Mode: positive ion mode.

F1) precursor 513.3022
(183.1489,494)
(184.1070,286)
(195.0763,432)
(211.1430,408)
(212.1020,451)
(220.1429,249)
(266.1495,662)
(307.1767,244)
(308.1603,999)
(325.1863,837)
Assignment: Likely formula C23H40N6O7 ([M+H]+, ion C23H41N6O7+). (p = 0.98). RT 285 s.

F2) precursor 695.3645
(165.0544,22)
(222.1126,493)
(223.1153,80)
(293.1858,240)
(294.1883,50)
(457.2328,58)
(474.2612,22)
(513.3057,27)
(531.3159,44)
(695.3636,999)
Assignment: Main product ions: 293.1858 C16H25N2O3+, 222.1126 C12H16NO3+. Likely formula C37H50N4O9 ([M+H]+, ion C37H51N4O9+). (p = 0.98). RT 299 s.
Candidates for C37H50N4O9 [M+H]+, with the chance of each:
  NCCCN(CCCCN(CCCNC(=O)CCc1ccc(O)c(O)c1)C(=O)CCc1ccc(O)c(O)c1)C(=O)CCc1ccc(O)c(O)c1 (0.19)
  O=C(CCc1ccc(O)c(O)c1)NCCCNCCCCN(CCCNC(=O)CCc1ccc(O)c(O)c1)C(=O)CCc1ccc(O)c(O)c1 (in silico) (0.19)
  not listed (0.62)

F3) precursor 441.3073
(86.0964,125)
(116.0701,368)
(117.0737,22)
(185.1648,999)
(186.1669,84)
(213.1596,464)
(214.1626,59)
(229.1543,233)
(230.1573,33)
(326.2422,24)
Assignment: Peaks explained: 213.1596 C11H21N2O2+, 185.1648 C10H21N2O+. Likely formula C22H40N4O5 ([M+H]+, ion C22H41N4O5+). (p = 1.00). RT 313 s.

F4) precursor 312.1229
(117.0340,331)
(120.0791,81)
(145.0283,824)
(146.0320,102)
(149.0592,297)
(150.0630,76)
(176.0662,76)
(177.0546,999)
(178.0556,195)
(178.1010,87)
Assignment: Composition C18H18NO4+; not identified further. (p = 0.99). RT 314 s.

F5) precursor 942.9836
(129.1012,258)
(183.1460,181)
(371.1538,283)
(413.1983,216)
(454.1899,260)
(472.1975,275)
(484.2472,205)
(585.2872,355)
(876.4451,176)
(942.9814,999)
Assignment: Unknown. RT 317 s.

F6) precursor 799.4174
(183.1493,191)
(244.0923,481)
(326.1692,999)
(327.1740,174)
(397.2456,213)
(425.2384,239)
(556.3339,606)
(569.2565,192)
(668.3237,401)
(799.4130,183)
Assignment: No annotation. RT 336 s.

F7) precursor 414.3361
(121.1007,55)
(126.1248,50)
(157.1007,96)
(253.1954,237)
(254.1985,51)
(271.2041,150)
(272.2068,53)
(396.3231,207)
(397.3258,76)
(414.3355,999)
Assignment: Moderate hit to Solasodine, CC1CCC2(NC1)OC1CC3C4CC=C5CC(O)CCC5(C)C4CCC3(C)C1C2C; C27H43NO2 as [M+H]+. The formula is firmer than the structure. RT 344 s.

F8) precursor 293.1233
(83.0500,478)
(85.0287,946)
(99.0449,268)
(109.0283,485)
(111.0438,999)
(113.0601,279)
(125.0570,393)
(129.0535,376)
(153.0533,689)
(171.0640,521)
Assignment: Composition C12H21O8+; not identified further. (p = 1.00). RT 351 s.

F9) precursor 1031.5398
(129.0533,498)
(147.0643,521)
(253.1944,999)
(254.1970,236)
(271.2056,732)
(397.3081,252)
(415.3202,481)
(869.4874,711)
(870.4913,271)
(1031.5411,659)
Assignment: Composition C51H83O21+; not identified further. Class: Steroids and steroid derivatives. (p = 1.00). RT 356 s.

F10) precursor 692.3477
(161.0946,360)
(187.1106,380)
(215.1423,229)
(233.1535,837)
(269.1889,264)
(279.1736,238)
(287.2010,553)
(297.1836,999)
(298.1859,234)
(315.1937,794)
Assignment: Main product ions: 315.1937 C20H27O3+, 297.1836 C20H25O2+, 269.1889 C19H25O+, 233.1535 C15H21O2+, 187.1106 C13H15O+, 161.0946 C11H13O+. Likely formula C32H50O15 ([M+NH4]+, ion C32H54NO15+). (p = 0.96). RT 366 s.

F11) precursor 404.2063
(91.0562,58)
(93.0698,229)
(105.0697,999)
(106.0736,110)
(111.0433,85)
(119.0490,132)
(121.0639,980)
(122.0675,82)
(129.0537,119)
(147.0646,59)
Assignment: Main product ions: 121.0639 C8H9O+, 105.0697 C8H9+. Likely formula C22H26O6 ([M+NH4]+, ion C22H30NO6+). (p = 0.93). RT 446 s.
Candidates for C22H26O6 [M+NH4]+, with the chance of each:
  Cc1ccc(C2OC3COC(c4ccc(C)cc4)OC3C(C(O)CO)O2)cc1 (0.47)
  Cc1ccc(C2OCC(C(O)C(O)C3COC(c4ccc(C)cc4)O3)O2)cc1 (0.09)
  Cc1ccccc1C1OC2COC(c3ccccc3C)OC2C(C(O)CO)O1 (0.04)
  Cc1ccc(C2OCC(C3OC(c4ccc(C)cc4)OC3C(O)CO)O2)cc1 (0.03)
  not listed (0.37)

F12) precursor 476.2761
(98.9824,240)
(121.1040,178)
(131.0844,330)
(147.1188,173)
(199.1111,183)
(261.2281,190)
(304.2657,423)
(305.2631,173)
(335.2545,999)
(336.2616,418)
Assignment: LPE 18:3, C23H42NO7P, [M+H]+; lysophosphatidylethanolamine by its class-specific fragments. RT 486 s.

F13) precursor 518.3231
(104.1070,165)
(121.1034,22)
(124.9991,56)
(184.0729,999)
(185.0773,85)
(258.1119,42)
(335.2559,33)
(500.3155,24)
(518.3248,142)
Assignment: Level 3: LPC 18:3 | C26H48NO7P | [M+H]+. RT 487 s.

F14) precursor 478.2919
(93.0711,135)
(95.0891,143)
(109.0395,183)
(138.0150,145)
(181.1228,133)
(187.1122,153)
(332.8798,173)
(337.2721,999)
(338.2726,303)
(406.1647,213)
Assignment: Level 3: LPE 18:2 | C23H44NO7P | [M+H]+. RT 500 s.

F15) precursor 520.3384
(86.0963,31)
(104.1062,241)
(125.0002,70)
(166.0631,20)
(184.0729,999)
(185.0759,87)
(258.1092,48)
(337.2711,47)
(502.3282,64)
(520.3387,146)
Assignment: Main product ions: 502.3282 C26H49NO6P+, 184.0729 C5H15NO4P+, 125.0002 C2H6O4P+, 104.1062 C5H14NO+. Fragments are those of a lysophosphatidylcholine. Mass fits LPC 18:2, C26H50NO7P, as [M+H]+. RT 510 s.

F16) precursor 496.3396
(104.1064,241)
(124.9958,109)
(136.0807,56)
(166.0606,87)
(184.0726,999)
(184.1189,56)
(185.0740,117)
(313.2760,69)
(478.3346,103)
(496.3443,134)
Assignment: Lipid: LPC 16:0 (C24H50NO7P, [M+H]+). RT 524 s.

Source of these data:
Source: Solanum tuberosum
Mass spectrometer: maXis Impact
Preparation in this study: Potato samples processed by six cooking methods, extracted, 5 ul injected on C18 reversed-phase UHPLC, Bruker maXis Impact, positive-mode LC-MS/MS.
Strain: Atlantic
Method: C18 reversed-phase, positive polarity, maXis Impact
Flesh color: White
Material: potato tuber
Treatment: Steamed
Dataset: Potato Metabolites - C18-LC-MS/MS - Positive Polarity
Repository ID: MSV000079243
